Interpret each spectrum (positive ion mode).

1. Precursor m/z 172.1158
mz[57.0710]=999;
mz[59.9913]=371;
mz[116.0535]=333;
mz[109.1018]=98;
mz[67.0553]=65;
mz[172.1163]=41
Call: Ion formula C9H18NS+; adduct and structure open. tR 385 s.
Peaks:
172.1163: precursor
116.0535: C5H10NS+ loss of C4H8
109.1018: C8H13+ loss of CH5NS
67.0553: C5H7+
59.9913: CH2NS+
57.0710: C4H9+

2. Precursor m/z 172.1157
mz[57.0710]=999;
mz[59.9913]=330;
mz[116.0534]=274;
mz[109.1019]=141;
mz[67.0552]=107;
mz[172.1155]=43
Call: Ion formula C9H18NS+; adduct and structure open. tR 387 s.
Peaks:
172.1155: precursor
116.0534: C5H10NS+ loss of C4H8
109.1019: C8H13+ loss of CH5NS
67.0552: C5H7+
59.9913: CH2NS+
57.0710: C4H9+

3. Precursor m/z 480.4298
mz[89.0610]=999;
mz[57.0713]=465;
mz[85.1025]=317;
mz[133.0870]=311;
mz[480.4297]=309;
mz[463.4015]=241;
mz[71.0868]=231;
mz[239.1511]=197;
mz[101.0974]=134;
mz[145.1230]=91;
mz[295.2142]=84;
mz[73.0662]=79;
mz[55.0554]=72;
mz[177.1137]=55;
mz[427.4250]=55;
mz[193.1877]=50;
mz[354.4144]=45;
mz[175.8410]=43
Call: Likely formula C26H54O6 ([M+NH4]+, ion C26H58NO6+). Likely class: Organooxygen compounds. tR 390 s.
Peaks:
480.4297: precursor
463.4015: C26H55O6+ loss of NH3
295.2142: C14H31O6+
239.1511: C10H23O6+
145.1230: C8H17O2+
101.0974: C6H13O+
85.1025: C6H13+
73.0662: C4H9O+
71.0868: C5H11+
57.0713: C4H9+
55.0554: C4H7+
Ranked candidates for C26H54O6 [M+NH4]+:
2-[2-[2-[2-(2-hexadecoxyethoxy)ethoxy]ethoxy]ethoxy]ethanol, CCCCCCCCCCCCCCCCOCCOCCOCCOCCOCCO 0.48
something else 0.52

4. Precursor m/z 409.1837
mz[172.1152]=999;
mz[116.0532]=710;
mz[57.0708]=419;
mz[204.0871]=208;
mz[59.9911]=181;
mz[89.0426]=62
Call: Unknown. tR 392 s.

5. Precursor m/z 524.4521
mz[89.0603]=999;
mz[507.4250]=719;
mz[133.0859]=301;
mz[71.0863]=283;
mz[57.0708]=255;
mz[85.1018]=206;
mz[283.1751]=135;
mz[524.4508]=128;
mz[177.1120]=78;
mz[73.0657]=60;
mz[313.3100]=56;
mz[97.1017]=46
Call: Likely formula C28H58O7 ([M+NH4]+, ion C28H62NO7+). Likely class: Organooxygen compounds. tR 393 s.
Peaks:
524.4508: precursor
507.4250: C28H59O7+ loss of NH3
283.1751: C12H27O7+
97.1017: C7H13+
85.1018: C6H13+
73.0657: C4H9O+
71.0863: C5H11+
57.0708: C4H9+
Ranked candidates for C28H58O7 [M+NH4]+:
CCCCCCCCCCCCCCCCOCCOCCOCCOCCOCCOCCO 0.49
something else 0.51

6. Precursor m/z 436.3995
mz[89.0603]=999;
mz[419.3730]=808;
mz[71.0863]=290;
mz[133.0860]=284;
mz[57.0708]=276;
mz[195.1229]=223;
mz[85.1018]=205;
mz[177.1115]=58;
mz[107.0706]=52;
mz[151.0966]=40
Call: Likely formula C24H50O5 ([M+NH4]+, ion C24H54NO5+). Likely class: Organooxygen compounds. tR 393 s.
Peaks:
419.3730: C24H51O5+ loss of NH3
195.1229: C8H19O5+
151.0966: C6H15O4+
107.0706: C4H11O3+
85.1018: C6H13+
71.0863: C5H11+
57.0708: C4H9+
Ranked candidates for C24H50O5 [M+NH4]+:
2-[2-[2-(2-hexadecoxyethoxy)ethoxy]ethoxy]ethanol, CCCCCCCCCCCCCCCCOCCOCCOCCOCCO 0.49
something else 0.51

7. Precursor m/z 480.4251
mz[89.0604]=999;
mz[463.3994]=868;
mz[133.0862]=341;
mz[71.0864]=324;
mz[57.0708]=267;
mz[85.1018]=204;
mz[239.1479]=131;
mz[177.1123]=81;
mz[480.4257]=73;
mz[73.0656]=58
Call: Likely formula C26H54O6 ([M+NH4]+, ion C26H58NO6+). Likely class: Organooxygen compounds. tR 395 s.
Peaks:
480.4257: precursor
463.3994: C26H55O6+ loss of NH3
239.1479: C10H23O6+
85.1018: C6H13+
73.0656: C4H9O+
71.0864: C5H11+
57.0708: C4H9+
Ranked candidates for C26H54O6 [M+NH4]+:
2-[2-[2-[2-(2-hexadecoxyethoxy)ethoxy]ethoxy]ethoxy]ethanol, CCCCCCCCCCCCCCCCOCCOCCOCCOCCOCCO 0.48
something else 0.52

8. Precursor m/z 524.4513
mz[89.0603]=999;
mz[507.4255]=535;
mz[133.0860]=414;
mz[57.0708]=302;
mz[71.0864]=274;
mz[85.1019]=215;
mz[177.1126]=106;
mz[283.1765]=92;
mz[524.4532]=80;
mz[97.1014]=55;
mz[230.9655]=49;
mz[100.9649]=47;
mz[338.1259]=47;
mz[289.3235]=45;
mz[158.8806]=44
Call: Likely formula C28H58O7 ([M+NH4]+, ion C28H62NO7+). Likely class: Organooxygen compounds. tR 395 s.
Peaks:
524.4532: precursor
507.4255: C28H59O7+ loss of NH3
283.1765: C12H27O7+
97.1014: C7H13+
85.1019: C6H13+
71.0864: C5H11+
57.0708: C4H9+
Ranked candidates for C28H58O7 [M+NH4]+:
CCCCCCCCCCCCCCCCOCCOCCOCCOCCOCCOCCO 0.49
something else 0.51

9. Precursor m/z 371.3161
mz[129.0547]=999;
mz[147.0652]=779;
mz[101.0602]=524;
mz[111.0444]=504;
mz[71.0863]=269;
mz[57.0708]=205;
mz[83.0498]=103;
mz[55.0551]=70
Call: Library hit: Di(2-ethylhexyl) adipate; C22H42O4; [M+H]+; CCCCC(CC)COC(=O)CCCCC(=O)OCC(CC)CCCC. Class: Lipids and lipid-like molecules / Fatty Acyls. tR 404 s.
Peaks:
147.0652: C6H11O4+
129.0547: C6H9O3+
111.0444: C6H7O2+
101.0602: C5H9O2+
83.0498: C5H7O+
71.0863: C5H11+
57.0708: C4H9+
55.0551: C4H7+

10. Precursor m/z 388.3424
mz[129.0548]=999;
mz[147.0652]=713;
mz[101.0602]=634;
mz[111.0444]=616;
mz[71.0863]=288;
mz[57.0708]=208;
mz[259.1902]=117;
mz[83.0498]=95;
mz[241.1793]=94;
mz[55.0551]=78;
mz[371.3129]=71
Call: Ion formula C22H46NO4+; adduct and structure open. Likely class: Fatty Acyls. tR 405 s.
Peaks:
259.1902: C14H27O4+
147.0652: C6H11O4+
129.0548: C6H9O3+
111.0444: C6H7O2+
101.0602: C5H9O2+
83.0498: C5H7O+
71.0863: C5H11+
57.0708: C4H9+
55.0551: C4H7+

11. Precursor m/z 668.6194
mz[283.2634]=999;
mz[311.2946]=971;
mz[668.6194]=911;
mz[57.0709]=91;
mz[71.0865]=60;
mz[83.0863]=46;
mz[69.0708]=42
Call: Tentative composition C41H82NO5+. tR 410 s.
Peaks:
668.6194: precursor
311.2946: C20H39O2+
283.2634: C18H35O2+
83.0863: C6H11+
71.0865: C5H11+
69.0708: C5H9+
57.0709: C4H9+

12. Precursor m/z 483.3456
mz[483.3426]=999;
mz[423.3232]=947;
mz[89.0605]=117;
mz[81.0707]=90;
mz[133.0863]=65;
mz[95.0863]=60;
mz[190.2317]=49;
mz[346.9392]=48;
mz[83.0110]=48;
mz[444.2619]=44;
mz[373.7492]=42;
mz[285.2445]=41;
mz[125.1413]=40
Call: Likely formula C29H48O4 ([M+Na]+, ion C29H48NaO4+). This ion alone may not settle the call. tR 413 s.
Peaks:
483.3426: precursor
423.3232: C27H44NaO2+ loss of C2H4O2
285.2445: C17H33O3+
95.0863: C7H11+
83.0110: C2H4NaO2+
81.0707: C6H9+

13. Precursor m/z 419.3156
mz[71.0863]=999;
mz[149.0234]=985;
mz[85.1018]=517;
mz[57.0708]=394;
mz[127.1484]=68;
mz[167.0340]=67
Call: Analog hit: a known compound | CC(CC(=O)OCC=CCO)C1CCC2C3CCC4CC(O)CCC4(C)C3CCC12C | [M+H]+ | delta -14.0157 | -CH2. (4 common, 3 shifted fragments) Likely C26H42O4, observed as [M+H]+. Reads as one CH2 fewer (demethylated form or lower homolog). The formula is firmer than the structure. tR 419 s.
Peaks:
167.0340: C8H7O4+
149.0234: C8H5O3+
127.1484: C9H19+
85.1018: C6H13+
71.0863: C5H11+
57.0708: C4H9+

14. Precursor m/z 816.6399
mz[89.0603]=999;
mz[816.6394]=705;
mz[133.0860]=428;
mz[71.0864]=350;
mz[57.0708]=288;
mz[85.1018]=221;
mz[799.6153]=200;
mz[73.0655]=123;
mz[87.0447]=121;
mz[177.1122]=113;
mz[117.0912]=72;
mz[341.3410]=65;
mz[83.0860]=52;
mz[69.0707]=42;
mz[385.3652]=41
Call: Likely formula C42H86O13 ([M+NH4]+, ion C42H90NO13+). Likely class: Organooxygen compounds. tR 421 s.
Peaks:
816.6394: precursor
799.6153: C42H87O13+ loss of NH3
341.3410: C22H45O2+
177.1122: C8H17O4+
133.0860: C6H13O3+
117.0912: C6H13O2+
89.0603: C4H9O2+
87.0447: C4H7O2+
85.1018: C6H13+
83.0860: C6H11+
73.0655: C4H9O+
71.0864: C5H11+
69.0707: C5H9+
57.0708: C4H9+
Ranked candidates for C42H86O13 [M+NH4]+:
CCCCCCCCCCCCCCCCCCOCCOCCOCCOCCOCCOCCOCCOCCOCCOCCOCCOCCO 0.49
something else 0.51

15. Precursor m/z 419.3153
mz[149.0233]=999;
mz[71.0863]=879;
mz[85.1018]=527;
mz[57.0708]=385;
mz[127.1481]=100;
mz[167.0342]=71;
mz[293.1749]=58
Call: C26H42O4, seen as [M+H]+. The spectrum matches Diisononyl phthalate, CC(C)CCCCCCOC(=O)c1ccccc1C(=O)OCCCCCCC(C)C (MSI level 2). Isomers are not excluded. Class: Benzene and substituted derivatives. tR 422 s.
Peaks:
293.1749: C17H25O4+
149.0233: C8H5O3+
85.1018: C6H13+
71.0863: C5H11+
57.0708: C4H9+

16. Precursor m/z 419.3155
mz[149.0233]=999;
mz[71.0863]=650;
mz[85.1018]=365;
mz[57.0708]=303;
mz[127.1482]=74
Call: C26H43O4+ fits the precursor and fragments; [M+H]+ of C26H42O4. Structure not assigned. tR 427 s.
Peaks:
149.0233: C8H5O3+
127.1482: C9H19+
85.1018: C6H13+
71.0863: C5H11+
57.0708: C4H9+

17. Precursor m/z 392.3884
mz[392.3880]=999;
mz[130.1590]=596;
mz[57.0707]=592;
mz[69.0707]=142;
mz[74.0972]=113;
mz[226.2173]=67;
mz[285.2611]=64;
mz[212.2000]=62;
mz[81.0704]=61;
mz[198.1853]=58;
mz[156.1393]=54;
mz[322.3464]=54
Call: Likely formula C26H49NO ([M+H]+, ion C26H50NO+). Likely class: Fatty Acyls. tR 430 s.
Peaks:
392.3880: precursor
322.3464: C22H44N+ loss of C4H6O
226.2173: C14H28NO+
212.2000: C13H26NO+
198.1853: C12H24NO+
156.1393: C9H18NO+
130.1590: C8H20N+
81.0704: C6H9+
74.0972: C4H12N+
69.0707: C5H9+
57.0707: C4H9+
Ranked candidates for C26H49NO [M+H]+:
N,N-dibutyloctadeca-9,12-dienamide, CCCCCC=CCC=CCCCCCCCC(=O)N(CCCC)CCCC 0.20
N-octyloctadeca-9,12-dienamide, CCCCCC=CCC=CCCCCCCCC(=O)NCCCCCCCC 0.13
something else 0.67

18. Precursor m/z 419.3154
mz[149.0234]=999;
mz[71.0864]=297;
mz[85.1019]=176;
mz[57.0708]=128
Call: Best formula C26H42O4 as [M+H]+; not identified further. tR 432 s.
Peaks:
149.0234: C8H5O3+
85.1019: C6H13+
71.0864: C5H11+
57.0708: C4H9+

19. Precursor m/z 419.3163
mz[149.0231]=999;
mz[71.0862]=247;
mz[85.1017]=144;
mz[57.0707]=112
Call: C26H43O4+ fits the precursor and fragments; [M+H]+ of C26H42O4. Structure not assigned. tR 434 s.
Peaks:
149.0231: C8H5O3+
85.1017: C6H13+
71.0862: C5H11+
57.0707: C4H9+

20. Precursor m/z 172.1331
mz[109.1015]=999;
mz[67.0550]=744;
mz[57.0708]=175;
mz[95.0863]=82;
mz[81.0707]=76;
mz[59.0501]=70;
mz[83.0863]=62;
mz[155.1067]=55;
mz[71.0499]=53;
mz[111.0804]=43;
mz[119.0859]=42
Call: Ion formula C9H18NO2+; adduct and structure open. tR 435 s.
Peaks:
155.1067: C9H15O2+ loss of NH3
119.0859: C9H11+ loss of 2 H2O + NH3
111.0804: C7H11O+ loss of C2H7NO
109.1015: C8H13+ loss of CH5NO2
95.0863: C7H11+ loss of C2H7NO2
83.0863: C6H11+ loss of C3H7NO2
81.0707: C6H9+ loss of C3H9NO2
71.0499: C4H7O+
67.0550: C5H7+
59.0501: C3H7O+
57.0708: C4H9+

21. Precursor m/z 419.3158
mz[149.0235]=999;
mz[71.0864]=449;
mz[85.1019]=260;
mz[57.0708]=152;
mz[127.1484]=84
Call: Formula only (level 4): C26H42O4, [M+H]+. tR 437 s.
Peaks:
149.0235: C8H5O3+
127.1484: C9H19+
85.1019: C6H13+
71.0864: C5H11+
57.0708: C4H9+

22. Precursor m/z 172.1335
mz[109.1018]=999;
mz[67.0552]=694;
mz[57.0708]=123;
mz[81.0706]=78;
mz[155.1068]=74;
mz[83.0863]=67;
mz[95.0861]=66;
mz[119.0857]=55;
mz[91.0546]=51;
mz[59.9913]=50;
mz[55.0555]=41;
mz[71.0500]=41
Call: Ion formula C9H18NO2+; adduct and structure open. tR 438 s.
Peaks:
155.1068: C9H15O2+ loss of NH3
119.0857: C9H11+ loss of 2 H2O + NH3
109.1018: C8H13+ loss of CH5NO2
95.0861: C7H11+ loss of C2H7NO2
91.0546: C7H7+ loss of C2H11NO2
83.0863: C6H11+ loss of C3H7NO2
81.0706: C6H9+ loss of C3H9NO2
71.0500: C4H7O+
67.0552: C5H7+
57.0708: C4H9+
55.0555: C4H7+

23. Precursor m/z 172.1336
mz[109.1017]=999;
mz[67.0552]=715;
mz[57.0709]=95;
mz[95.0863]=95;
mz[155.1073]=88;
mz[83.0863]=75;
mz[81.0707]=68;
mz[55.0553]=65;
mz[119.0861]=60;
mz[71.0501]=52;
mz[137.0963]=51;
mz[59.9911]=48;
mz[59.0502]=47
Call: Ion formula C9H18NO2+; adduct and structure open. tR 440 s.
Peaks:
155.1073: C9H15O2+ loss of NH3
137.0963: C9H13O+ loss of H2O + NH3
119.0861: C9H11+ loss of 2 H2O + NH3
109.1017: C8H13+ loss of CH5NO2
95.0863: C7H11+ loss of C2H7NO2
83.0863: C6H11+ loss of C3H7NO2
81.0707: C6H9+ loss of C3H9NO2
71.0501: C4H7O+
67.0552: C5H7+
59.0502: C3H7O+
57.0709: C4H9+
55.0553: C4H7+

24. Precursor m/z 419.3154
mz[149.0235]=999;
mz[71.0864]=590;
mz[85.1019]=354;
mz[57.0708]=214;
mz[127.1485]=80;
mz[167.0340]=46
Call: Best formula C26H42O4 as [M+H]+; not identified further. tR 442 s.
Peaks:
167.0340: C8H7O4+
149.0235: C8H5O3+
127.1485: C9H19+
85.1019: C6H13+
71.0864: C5H11+
57.0708: C4H9+

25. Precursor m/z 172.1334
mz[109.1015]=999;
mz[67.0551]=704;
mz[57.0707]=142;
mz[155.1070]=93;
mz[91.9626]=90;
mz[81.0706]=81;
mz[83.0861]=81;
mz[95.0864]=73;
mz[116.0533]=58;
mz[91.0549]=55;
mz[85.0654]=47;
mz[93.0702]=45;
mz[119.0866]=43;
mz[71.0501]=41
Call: Ion formula C9H18NO2+; adduct and structure open. tR 443 s.
Peaks:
155.1070: C9H15O2+ loss of NH3
119.0866: C9H11+ loss of 2 H2O + NH3
109.1015: C8H13+ loss of CH5NO2
95.0864: C7H11+ loss of C2H7NO2
93.0702: C7H9+ loss of C2H9NO2
91.0549: C7H7+ loss of C2H11NO2
85.0654: C5H9O+ loss of C4H9NO
83.0861: C6H11+ loss of C3H7NO2
81.0706: C6H9+ loss of C3H9NO2
71.0501: C4H7O+
67.0551: C5H7+
57.0707: C4H9+

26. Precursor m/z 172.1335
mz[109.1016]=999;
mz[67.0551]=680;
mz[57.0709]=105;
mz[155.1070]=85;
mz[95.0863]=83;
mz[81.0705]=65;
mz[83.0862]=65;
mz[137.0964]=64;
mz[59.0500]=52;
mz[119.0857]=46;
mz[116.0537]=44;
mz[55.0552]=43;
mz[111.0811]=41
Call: Ion formula C9H18NO2+; adduct and structure open. tR 446 s.
Peaks:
155.1070: C9H15O2+ loss of NH3
137.0964: C9H13O+ loss of H2O + NH3
119.0857: C9H11+ loss of 2 H2O + NH3
111.0811: C7H11O+ loss of C2H7NO
109.1016: C8H13+ loss of CH5NO2
95.0863: C7H11+ loss of C2H7NO2
83.0862: C6H11+ loss of C3H7NO2
81.0705: C6H9+ loss of C3H9NO2
67.0551: C5H7+
59.0500: C3H7O+
57.0709: C4H9+
55.0552: C4H7+

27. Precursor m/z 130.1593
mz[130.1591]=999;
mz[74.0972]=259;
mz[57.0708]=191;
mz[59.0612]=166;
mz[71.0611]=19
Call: Ion formula C8H20N+; adduct and structure open. Likely class: Organonitrogen compounds. Possibly formed in the source. tR 446 s.
Peaks:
130.1591: precursor
74.0972: C4H12N+ loss of C4H8
57.0708: C4H9+ loss of C4H11N

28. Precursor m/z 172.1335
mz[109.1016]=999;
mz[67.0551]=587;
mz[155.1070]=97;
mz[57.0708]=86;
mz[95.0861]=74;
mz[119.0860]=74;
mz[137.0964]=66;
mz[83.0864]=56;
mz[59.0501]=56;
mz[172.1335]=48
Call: Ion formula C9H18NO2+; adduct and structure open. tR 449 s.
Peaks:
172.1335: precursor
155.1070: C9H15O2+ loss of NH3
137.0964: C9H13O+ loss of H2O + NH3
119.0860: C9H11+ loss of 2 H2O + NH3
109.1016: C8H13+ loss of CH5NO2
95.0861: C7H11+ loss of C2H7NO2
83.0864: C6H11+ loss of C3H7NO2
67.0551: C5H7+
59.0501: C3H7O+
57.0708: C4H9+

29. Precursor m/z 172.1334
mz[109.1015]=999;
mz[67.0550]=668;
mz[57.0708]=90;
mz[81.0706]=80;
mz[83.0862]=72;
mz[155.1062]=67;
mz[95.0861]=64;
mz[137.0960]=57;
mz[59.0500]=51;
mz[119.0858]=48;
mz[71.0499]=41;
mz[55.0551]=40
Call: Ion formula C9H18NO2+; adduct and structure open. tR 451 s.
Peaks:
155.1062: C9H15O2+ loss of NH3
137.0960: C9H13O+ loss of H2O + NH3
119.0858: C9H11+ loss of 2 H2O + NH3
109.1015: C8H13+ loss of CH5NO2
95.0861: C7H11+ loss of C2H7NO2
83.0862: C6H11+ loss of C3H7NO2
81.0706: C6H9+ loss of C3H9NO2
71.0499: C4H7O+
67.0550: C5H7+
59.0500: C3H7O+
57.0708: C4H9+
55.0551: C4H7+

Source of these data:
Acquired on: LTQ Orbitrap
Preparation in this study: Pure compounds in plates analysed by LC-MS/MS on an LTQ Orbitrap.
Material: pure plant-derived natural compounds
Method: LTQ Orbitrap, LC-MS/MS
Run type: standard
Dataset: MSMS-Chooser-[PF076-STDS-01]
Tags: Natural Products, Pure Compounds, Plant isolated compounds
